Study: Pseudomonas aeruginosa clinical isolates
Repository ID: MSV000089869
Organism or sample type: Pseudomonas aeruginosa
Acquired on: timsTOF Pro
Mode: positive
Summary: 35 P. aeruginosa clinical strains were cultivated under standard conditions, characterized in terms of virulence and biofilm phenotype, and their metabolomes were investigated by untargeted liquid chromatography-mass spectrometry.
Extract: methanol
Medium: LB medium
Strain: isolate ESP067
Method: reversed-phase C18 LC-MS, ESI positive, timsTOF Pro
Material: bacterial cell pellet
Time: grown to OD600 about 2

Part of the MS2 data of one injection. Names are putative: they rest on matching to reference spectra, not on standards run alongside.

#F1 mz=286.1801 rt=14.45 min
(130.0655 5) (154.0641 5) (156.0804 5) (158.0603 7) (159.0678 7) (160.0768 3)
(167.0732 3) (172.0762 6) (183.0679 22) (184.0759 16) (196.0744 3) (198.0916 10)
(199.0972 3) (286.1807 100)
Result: C18H23NO2, [M+H]+: CCCCCC=CCc1c(C)c(O)c2ccccc2[n+]1[O-] or an isomer (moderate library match).
Fragment ions: 286.1807 precursor; 198.0916 C13H12NO+ (C5H12O lost); 184.0759 C12H10NO+; 183.0679 C12H9NO+•; 172.0762 C11H10NO+; 159.0678 C10H9NO+•; 158.0603 C10H8NO+; 156.0804 C11H10N+; 130.0655 C9H8N+

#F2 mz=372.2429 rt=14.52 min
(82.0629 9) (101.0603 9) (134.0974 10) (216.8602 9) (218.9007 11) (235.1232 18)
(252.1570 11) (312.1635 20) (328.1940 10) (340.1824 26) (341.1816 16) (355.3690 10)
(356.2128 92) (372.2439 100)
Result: Ion formula C25H30N3+; adduct and structure open.
Fragment ions: 372.2439 precursor; 356.2128 C24H26N3+ (CH4 lost); 328.1940 C23H24N2+•; 312.1635 C22H20N2+•; 235.1232 C16H15N2+; 134.0974 C9H12N+

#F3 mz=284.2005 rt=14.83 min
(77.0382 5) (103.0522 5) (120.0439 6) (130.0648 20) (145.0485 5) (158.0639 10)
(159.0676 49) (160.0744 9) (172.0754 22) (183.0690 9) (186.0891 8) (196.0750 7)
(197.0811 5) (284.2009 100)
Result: C19H26NO+; most likely C19H25NO as [M+H]+. No structure assigned. Likely class: Quinolines and derivatives.
Fragment ions: 284.2009 precursor; 172.0754 C11H10NO+; 159.0676 C10H9NO+•; 130.0648 C9H8N+; 120.0439 C7H6NO+; 77.0382 C6H5+

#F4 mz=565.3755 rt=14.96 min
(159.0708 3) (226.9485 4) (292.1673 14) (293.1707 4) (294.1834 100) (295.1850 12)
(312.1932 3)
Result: Ion formula C36H50N2NaO2+; adduct and structure open.
Fragment ions: 294.1834 C18H25NNaO+; 292.1673 C18H23NNaO+

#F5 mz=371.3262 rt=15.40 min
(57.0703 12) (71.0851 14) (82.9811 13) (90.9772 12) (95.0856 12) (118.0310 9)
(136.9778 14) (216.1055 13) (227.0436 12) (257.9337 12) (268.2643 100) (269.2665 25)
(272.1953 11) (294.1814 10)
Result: Ion formula C21H43N2O3+; adduct and structure open.
Fragment ions: 268.2643 C17H34NO+; 95.0856 C7H11+; 71.0851 C5H11+; 57.0703 C4H9+

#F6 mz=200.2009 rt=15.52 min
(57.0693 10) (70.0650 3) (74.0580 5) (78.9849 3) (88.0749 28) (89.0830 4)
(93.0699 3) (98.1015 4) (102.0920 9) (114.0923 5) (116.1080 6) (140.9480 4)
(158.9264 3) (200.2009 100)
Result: C12H26NO+; most likely C12H25NO as [M+H]+. No structure assigned.
Fragment ions: 200.2009 precursor; 116.1080 C6H14NO+ (C6H12 lost); 114.0923 C6H12NO+ (C6H14 lost); 102.0920 C5H12NO+ (C7H14 lost); 93.0699 C7H9+; 88.0749 C4H10NO+; 70.0650 C4H8N+; 57.0693 C4H9+
Structure candidates for C12H25NO [M+H]+, most likely first: 46% Dodecanamide, CCCCCCCCCCCC(N)=O; 54% something else

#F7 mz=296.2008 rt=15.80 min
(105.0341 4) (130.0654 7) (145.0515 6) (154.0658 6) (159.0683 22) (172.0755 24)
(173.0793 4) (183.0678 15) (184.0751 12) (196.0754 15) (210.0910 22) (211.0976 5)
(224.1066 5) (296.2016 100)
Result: Level 4: C20H26NO+.
Fragment ions: 296.2016 precursor; 224.1066 C15H14NO+ (C5H12 lost); 210.0910 C14H12NO+ (C6H14 lost); 196.0754 C13H10NO+; 184.0751 C12H10NO+; 183.0678 C12H9NO+•; 172.0755 C11H10NO+; 159.0683 C10H9NO+•; 154.0658 C11H8N+; 145.0515 C9H7NO+•; 130.0654 C9H8N+; 105.0341 C7H5O+

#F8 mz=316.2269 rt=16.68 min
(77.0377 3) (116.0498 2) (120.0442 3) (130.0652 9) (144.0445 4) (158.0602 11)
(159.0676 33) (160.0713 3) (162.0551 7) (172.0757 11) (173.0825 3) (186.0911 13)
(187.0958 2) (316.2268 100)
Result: C20H30NO2+; most likely C20H29NO2 as [M+H]+. No structure assigned. Likely class: Quinolines and derivatives.
Fragment ions: 316.2268 precursor; 186.0911 C12H12NO+; 172.0757 C11H10NO+; 162.0551 C9H8NO2+; 159.0676 C10H9NO+•; 158.0602 C10H8NO+; 144.0445 C9H6NO+; 130.0652 C9H8N+; 120.0442 C7H6NO+; 116.0498 C8H6N+; 77.0377 C6H5+
Structure candidates for C20H29NO2 [M+H]+, most likely first: 13% CCCCCCCCCCCc1cc(O)c2ccccc2[n+]1[O-] (in silico); 87% something else

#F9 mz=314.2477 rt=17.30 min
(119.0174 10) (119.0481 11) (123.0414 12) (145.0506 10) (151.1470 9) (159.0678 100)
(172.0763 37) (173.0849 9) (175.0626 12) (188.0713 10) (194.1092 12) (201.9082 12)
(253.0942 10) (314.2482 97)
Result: C21H32NO+; most likely C21H31NO as [M+H]+. No structure assigned. Likely class: Quinolines and derivatives.
Fragment ions: 314.2482 precursor; 172.0763 C11H10NO+; 159.0678 C10H9NO+•
Structure candidates for C21H31NO [M+H]+, most likely first: 38% 2-Dodecyl-1H-quinolin-4-one, CCCCCCCCCCCCc1cc(=O)c2ccccc2[nH]1; 62% something else

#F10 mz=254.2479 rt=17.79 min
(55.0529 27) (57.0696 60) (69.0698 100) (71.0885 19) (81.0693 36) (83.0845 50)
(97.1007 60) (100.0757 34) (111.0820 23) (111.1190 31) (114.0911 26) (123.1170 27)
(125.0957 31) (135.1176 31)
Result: Ion formula C16H32NO+; adduct and structure open.
Fragment ions: 135.1176 C10H15+; 125.0957 C8H13O+; 123.1170 C9H15+; 114.0911 C6H12NO+; 100.0757 C5H10NO+; 97.1007 C7H13+; 81.0693 C6H9+; 69.0698 C5H9+; 57.0696 C4H9+

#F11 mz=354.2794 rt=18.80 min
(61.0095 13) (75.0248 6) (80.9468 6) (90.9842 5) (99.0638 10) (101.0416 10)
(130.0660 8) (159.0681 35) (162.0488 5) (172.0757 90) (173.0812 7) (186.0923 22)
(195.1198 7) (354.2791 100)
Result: C24H36NO+; most likely C24H35NO as [M+H]+. No structure assigned. Likely class: Quinolines and derivatives.
Fragment ions: 354.2791 precursor; 186.0923 C12H12NO+; 172.0757 C11H10NO+; 159.0681 C10H9NO+•; 130.0660 C9H8N+
Structure candidates for C24H35NO [M+H]+, most likely first: 14% CCCCCCCCC=CCCCCCc1cc(=O)c2ccccc2[nH]1 (in silico); 86% something else
